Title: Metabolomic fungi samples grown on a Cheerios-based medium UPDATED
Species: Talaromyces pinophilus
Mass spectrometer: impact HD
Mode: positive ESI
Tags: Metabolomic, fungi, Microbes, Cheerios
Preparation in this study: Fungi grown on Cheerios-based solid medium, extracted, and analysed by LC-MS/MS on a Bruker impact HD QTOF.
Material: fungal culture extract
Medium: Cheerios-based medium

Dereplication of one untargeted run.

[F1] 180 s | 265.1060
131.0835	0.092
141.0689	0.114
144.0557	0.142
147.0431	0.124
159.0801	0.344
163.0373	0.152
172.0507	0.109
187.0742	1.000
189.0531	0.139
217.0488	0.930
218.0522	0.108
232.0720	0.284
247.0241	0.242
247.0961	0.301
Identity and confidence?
Likely formula C14H16O5 ([M+H]+, ion C14H17O5+).
Peak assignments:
  247.0961 = C14H15O4+
  232.0720 = C13H12O4+•
  217.0488 = C12H9O4+
  189.0531 = C11H9O3+
  187.0742 = C12H11O2+
  172.0507 = C11H8O2+•
  163.0373 = C9H7O3+
  159.0801 = C11H11O+
  147.0431 = C9H7O2+
  144.0557 = C10H8O+•
  141.0689 = C11H9+

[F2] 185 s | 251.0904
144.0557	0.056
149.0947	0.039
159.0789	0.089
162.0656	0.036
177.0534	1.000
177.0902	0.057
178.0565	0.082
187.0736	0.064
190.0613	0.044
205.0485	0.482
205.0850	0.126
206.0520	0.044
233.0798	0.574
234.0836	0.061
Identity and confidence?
Likely formula C13H14O5 ([M+H]+, ion C13H15O5+). Likely class: Coumarins and derivatives.
Peak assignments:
  233.0798 = C13H13O4+
  205.0850 = C12H13O3+
  205.0485 = C11H9O4+
  187.0736 = C12H11O2+
  177.0902 = C11H13O2+
  177.0534 = C10H9O3+
  159.0789 = C11H11O+

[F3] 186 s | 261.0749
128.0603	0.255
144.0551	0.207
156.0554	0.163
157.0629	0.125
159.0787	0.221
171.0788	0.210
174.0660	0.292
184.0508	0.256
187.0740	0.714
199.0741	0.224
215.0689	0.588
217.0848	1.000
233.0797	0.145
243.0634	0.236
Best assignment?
Likely formula C14H12O5 ([M+H]+, ion C14H13O5+).
Peak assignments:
  243.0634 = C14H11O4+
  233.0797 = C13H13O4+
  217.0848 = C13H13O3+
  215.0689 = C13H11O3+
  199.0741 = C13H11O2+
  187.0740 = C12H11O2+
  184.0508 = C12H8O2+•
  174.0660 = C11H10O2+•
  171.0788 = C12H11O+
  159.0787 = C11H11O+
  157.0629 = C11H9O+
  156.0554 = C11H8O+•
  144.0551 = C10H8O+•
  128.0603 = C10H8+•

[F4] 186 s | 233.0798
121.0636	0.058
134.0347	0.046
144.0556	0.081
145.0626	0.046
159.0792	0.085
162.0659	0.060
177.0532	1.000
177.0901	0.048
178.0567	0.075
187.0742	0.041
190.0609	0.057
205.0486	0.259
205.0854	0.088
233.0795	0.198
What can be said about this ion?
Ion formula C13H13O4+; adduct and structure open. Co-elutes with F2, which gives this ion as a fragment: possibly formed in the source.
Peak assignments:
  233.0795 = C13H13O4+ (precursor)
  205.0854 = C12H13O3+
  205.0486 = C11H9O4+
  187.0742 = C12H11O2+
  177.0901 = C11H13O2+
  177.0532 = C10H9O3+
  159.0792 = C11H11O+
  121.0636 = C8H9O+

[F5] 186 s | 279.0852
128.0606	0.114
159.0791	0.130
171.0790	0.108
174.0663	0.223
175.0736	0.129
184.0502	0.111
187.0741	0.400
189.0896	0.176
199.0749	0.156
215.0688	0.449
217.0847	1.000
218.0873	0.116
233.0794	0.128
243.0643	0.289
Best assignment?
Likely formula C14H14O6 ([M+H]+, ion C14H15O6+).
Peak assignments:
  243.0643 = C14H11O4+
  233.0794 = C13H13O4+
  217.0847 = C13H13O3+
  215.0688 = C13H11O3+
  199.0749 = C13H11O2+
  189.0896 = C12H13O2+
  187.0741 = C12H11O2+
  184.0502 = C12H8O2+•
  175.0736 = C11H11O2+
  174.0663 = C11H10O2+•
  171.0790 = C12H11O+
  159.0791 = C11H11O+
  128.0606 = C10H8+•

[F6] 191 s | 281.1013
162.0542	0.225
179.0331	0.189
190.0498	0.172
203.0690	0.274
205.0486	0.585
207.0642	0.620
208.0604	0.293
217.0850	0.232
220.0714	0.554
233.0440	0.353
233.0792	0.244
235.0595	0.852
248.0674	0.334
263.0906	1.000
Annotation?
Likely formula C14H16O6 ([M+H]+, ion C14H17O6+).
Peak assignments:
  263.0906 = C14H15O5+
  248.0674 = C13H12O5+•
  235.0595 = C12H11O5+
  233.0792 = C13H13O4+
  233.0440 = C12H9O5+
  220.0714 = C12H12O4+•
  217.0850 = C13H13O3+
  207.0642 = C11H11O4+
  205.0486 = C11H9O4+
  203.0690 = C12H11O3+
  179.0331 = C9H7O4+

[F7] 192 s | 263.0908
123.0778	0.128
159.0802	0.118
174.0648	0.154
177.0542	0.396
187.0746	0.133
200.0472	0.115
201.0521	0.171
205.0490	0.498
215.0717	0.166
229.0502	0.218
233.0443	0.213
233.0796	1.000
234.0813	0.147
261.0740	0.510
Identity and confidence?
Ion formula C14H15O5+; adduct and structure open.
Peak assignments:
  233.0796 = C13H13O4+
  233.0443 = C12H9O5+
  205.0490 = C11H9O4+
  201.0521 = C12H9O3+
  187.0746 = C12H11O2+
  177.0542 = C10H9O3+
  159.0802 = C11H11O+

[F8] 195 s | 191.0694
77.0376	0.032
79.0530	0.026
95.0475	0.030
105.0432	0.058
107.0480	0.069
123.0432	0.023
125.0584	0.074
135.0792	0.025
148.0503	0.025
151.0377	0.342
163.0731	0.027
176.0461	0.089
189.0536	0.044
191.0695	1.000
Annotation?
Ion formula C11H11O3+; adduct and structure open.
Peak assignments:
  191.0695 = C11H11O3+ (precursor)
  176.0461 = C10H8O3+•
  151.0377 = C8H7O3+
  135.0792 = C9H11O+
  125.0584 = C7H9O2+
  107.0480 = C7H7O+
  95.0475 = C6H7O+
  79.0530 = C6H7+
  77.0376 = C6H5+

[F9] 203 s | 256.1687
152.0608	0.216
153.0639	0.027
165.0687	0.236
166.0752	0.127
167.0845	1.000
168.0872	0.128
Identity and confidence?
Ion formula C17H22NO+; adduct and structure open. Likely class: Benzene and substituted derivatives.
Peak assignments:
  167.0845 = C13H11+
  152.0608 = C12H8+•

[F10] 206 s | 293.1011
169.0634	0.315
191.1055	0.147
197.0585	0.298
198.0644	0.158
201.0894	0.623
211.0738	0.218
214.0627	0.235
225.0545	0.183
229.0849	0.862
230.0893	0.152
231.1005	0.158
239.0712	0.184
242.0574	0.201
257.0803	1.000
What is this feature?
Likely formula C15H16O6 ([M+H]+, ion C15H17O6+).
Structure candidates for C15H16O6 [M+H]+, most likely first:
  Altenuene, COc1cc(O)c2c(c1)C1=CC(O)C(O)CC1(C)OC2=O (12%)
  other (88%)
Peak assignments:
  257.0803 = C15H13O4+
  231.1005 = C14H15O3+
  229.0849 = C14H13O3+
  211.0738 = C14H11O2+
  201.0894 = C13H13O2+
  197.0585 = C13H9O2+
  191.1055 = C12H15O2+
  169.0634 = C12H9O+

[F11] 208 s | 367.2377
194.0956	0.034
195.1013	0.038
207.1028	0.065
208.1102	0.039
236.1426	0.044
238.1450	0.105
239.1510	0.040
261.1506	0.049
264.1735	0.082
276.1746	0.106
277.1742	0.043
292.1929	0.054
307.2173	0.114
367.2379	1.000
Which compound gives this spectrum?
Putatively Fumigaclavine C (C23H30N2O2, [M+H]+): C1c2c(C(C)(C)C=C)[nH]c3cccc(c23)C2C(OC(C)=O)C(C)CN(C)C12. (Ergoline and derivatives).
Peak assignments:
  367.2379 = C23H31N2O2+ (precursor)
  292.1929 = C20H24N2+•
  276.1746 = C20H22N+
  264.1735 = C19H22N+
  261.1506 = C19H19N+•
  238.1450 = C16H18N2+•
  236.1426 = C17H18N+
  208.1102 = C15H14N+
  207.1028 = C15H13N+•
  194.0956 = C14H12N+

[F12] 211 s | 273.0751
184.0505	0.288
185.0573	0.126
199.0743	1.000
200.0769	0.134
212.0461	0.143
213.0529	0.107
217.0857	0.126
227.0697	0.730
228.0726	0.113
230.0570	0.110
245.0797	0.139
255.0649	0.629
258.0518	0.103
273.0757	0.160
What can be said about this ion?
Ion formula C15H13O5+; adduct and structure open.
Peak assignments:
  273.0757 = C15H13O5+ (precursor)
  258.0518 = C14H10O5+•
  255.0649 = C15H11O4+
  245.0797 = C14H13O4+
  230.0570 = C13H10O4+•
  227.0697 = C14H11O3+
  217.0857 = C13H13O3+
  213.0529 = C13H9O3+
  212.0461 = C13H8O3+•
  199.0743 = C13H11O2+
  185.0573 = C12H9O2+
  184.0505 = C12H8O2+•

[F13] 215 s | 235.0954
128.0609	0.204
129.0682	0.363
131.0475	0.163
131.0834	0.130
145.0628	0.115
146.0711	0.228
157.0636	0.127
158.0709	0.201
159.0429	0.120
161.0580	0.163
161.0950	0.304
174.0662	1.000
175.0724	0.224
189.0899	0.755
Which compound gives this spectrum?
Likely formula C13H14O4 ([M+H]+, ion C13H15O4+).
Peak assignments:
  189.0899 = C12H13O2+
  174.0662 = C11H10O2+•
  161.0950 = C11H13O+
  161.0580 = C10H9O2+
  159.0429 = C10H7O2+
  158.0709 = C11H10O+•
  157.0636 = C11H9O+
  146.0711 = C10H10O+•
  145.0628 = C10H9O+
  131.0475 = C9H7O+
  129.0682 = C10H9+
  128.0609 = C10H8+•

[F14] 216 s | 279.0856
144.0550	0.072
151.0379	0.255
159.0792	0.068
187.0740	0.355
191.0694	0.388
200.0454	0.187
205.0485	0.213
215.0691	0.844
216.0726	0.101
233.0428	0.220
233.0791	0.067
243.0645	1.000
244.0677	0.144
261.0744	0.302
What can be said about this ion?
Likely formula C14H14O6 ([M+H]+, ion C14H15O6+).
Structure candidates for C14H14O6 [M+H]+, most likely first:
  COc1cc(O)c2c(c1)C(=O)C(CC(C)O)=C(O)C2=O (in silico) (13%)
  other (87%)
Peak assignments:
  261.0744 = C14H13O5+
  243.0645 = C14H11O4+
  233.0791 = C13H13O4+
  233.0428 = C12H9O5+
  215.0691 = C13H11O3+
  205.0485 = C11H9O4+
  200.0454 = C12H8O3+•
  191.0694 = C11H11O3+
  187.0740 = C12H11O2+
  159.0792 = C11H11O+
  151.0379 = C8H7O3+

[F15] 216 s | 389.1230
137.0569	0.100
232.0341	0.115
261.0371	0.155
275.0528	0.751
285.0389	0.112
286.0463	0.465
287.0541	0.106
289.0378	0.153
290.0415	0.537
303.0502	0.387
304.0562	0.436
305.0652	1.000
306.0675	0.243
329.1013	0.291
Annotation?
Likely formula C20H20O8 ([M+H]+, ion C20H21O8+).
Structure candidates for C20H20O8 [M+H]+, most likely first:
  COc1c(O)c2c3c(c(O)cc(C)c3c1O)C(=O)C(O)(C(C)(C)C(C)=O)C2=O (14%)
  Isomer of aurantionone, COc1c(O)c2c3c(c(C)cc(O)c3c1O)C(=O)C(O)(C(C)(C)C(C)=O)C2=O (14%)
  peniciherqueinone, COc1c(O)c2c3c(c1O)C(=O)C1(O)C(=C3C(C)=C(O)C2=O)OC(C)C1(C)C (4%)
  other (68%)
Peak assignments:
  329.1013 = C18H17O6+
  305.0652 = C15H13O7+
  304.0562 = C15H12O7+•
  290.0415 = C14H10O7+•
  287.0541 = C15H11O6+
  286.0463 = C15H10O6+•
  285.0389 = C15H9O6+
  275.0528 = C14H11O6+
  261.0371 = C13H9O6+
  232.0341 = C12H8O5+•

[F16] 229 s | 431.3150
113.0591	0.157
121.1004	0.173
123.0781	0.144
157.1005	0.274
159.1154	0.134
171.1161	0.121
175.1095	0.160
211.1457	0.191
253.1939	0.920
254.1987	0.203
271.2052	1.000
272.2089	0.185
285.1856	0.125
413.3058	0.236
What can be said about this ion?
Likely formula C27H42O4 ([M+H]+, ion C27H43O4+). Likely class: Steroids and steroid derivatives.
Peak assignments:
  271.2052 = C19H27O+
  253.1939 = C19H25+
  211.1457 = C16H19+
  175.1095 = C12H15O+
  171.1161 = C13H15+
  159.1154 = C12H15+
  157.1005 = C12H13+
  121.1004 = C9H13+
  113.0591 = C6H9O2+

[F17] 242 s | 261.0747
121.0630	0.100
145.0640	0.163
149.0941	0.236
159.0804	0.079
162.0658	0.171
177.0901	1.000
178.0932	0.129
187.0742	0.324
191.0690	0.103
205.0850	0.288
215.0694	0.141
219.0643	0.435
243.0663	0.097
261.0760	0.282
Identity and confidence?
Ion formula C14H13O5+; adduct and structure open.
Peak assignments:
  261.0760 = C14H13O5+ (precursor)
  219.0643 = C12H11O4+
  215.0694 = C13H11O3+
  205.0850 = C12H13O3+
  191.0690 = C11H11O3+
  187.0742 = C12H11O2+
  177.0901 = C11H13O2+
  162.0658 = C10H10O2+•
  145.0640 = C10H9O+
  121.0630 = C8H9O+

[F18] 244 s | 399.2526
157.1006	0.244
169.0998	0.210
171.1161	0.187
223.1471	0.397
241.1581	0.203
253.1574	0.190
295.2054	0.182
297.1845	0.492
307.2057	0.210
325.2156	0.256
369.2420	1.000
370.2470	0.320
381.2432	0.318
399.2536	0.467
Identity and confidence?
Ion formula C25H35O4+; adduct and structure open.
Peak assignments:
  399.2536 = C25H35O4+ (precursor)
  369.2420 = C24H33O3+
  325.2156 = C22H29O2+
  297.1845 = C20H25O2+
  295.2054 = C21H27O+
  253.1574 = C18H21O+
  241.1581 = C17H21O+
  223.1471 = C17H19+
  171.1161 = C13H15+
  169.0998 = C13H13+
  157.1006 = C12H13+

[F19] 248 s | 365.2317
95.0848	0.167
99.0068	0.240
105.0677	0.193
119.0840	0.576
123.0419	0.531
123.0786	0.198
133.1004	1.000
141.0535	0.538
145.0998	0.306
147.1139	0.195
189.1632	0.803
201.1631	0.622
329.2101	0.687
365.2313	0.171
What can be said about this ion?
Likely formula C21H32O5 ([M+H]+, ion C21H33O5+). Likely class: Naphthopyrans.
Structure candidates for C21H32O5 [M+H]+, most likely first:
  Talarolutin B, CC1CC(=O)C2=C(O1)OC1(C)CCC3C(C)(C)C(O)CC(O)C3(C)C1C2 (44%)
  CC1CC(=O)C2=C(O1)OC1(C)C(O)CC3C(C)(C)C(O)CCC3(C)C1C2 (20%)
  other (36%)
Peak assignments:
  365.2313 = C21H33O5+ (precursor)
  329.2101 = C21H29O3+
  201.1631 = C15H21+
  189.1632 = C14H21+
  145.0998 = C11H13+
  141.0535 = C7H9O3+
  133.1004 = C10H13+
  123.0786 = C8H11O+
  119.0840 = C9H11+
  99.0068 = C4H3O3+
  95.0848 = C7H11+

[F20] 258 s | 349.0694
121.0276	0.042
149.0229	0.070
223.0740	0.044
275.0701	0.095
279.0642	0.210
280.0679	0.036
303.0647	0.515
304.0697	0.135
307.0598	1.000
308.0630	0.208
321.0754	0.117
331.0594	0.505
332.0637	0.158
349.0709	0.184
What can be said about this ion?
Likely formula C20H12O6 ([M+H]+, ion C20H13O6+).
Structure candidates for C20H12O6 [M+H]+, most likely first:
  Sphaerolone, O=C1C=C2OC3(O)CC(=O)c4c(O)cccc4C3=C2c2cccc(O)c21 (5%)
  8-acetyl-1,6,11-trihydroxytetracene-5,12-dione, CC(=O)c1ccc2c(O)c3c(c(O)c2c1)C(=O)c1cccc(O)c1C3=O (3%)
  O=C1C2=C3C(=O)c4c(O)cccc4C3(O)CC2C(=O)c2c(O)cccc21 (3%)
  other (89%)
Peak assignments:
  349.0709 = C20H13O6+ (precursor)
  331.0594 = C20H11O5+
  321.0754 = C19H13O5+
  307.0598 = C18H11O5+
  303.0647 = C19H11O4+
  279.0642 = C17H11O4+
  275.0701 = C18H11O3+
  149.0229 = C8H5O3+
  121.0276 = C7H5O2+
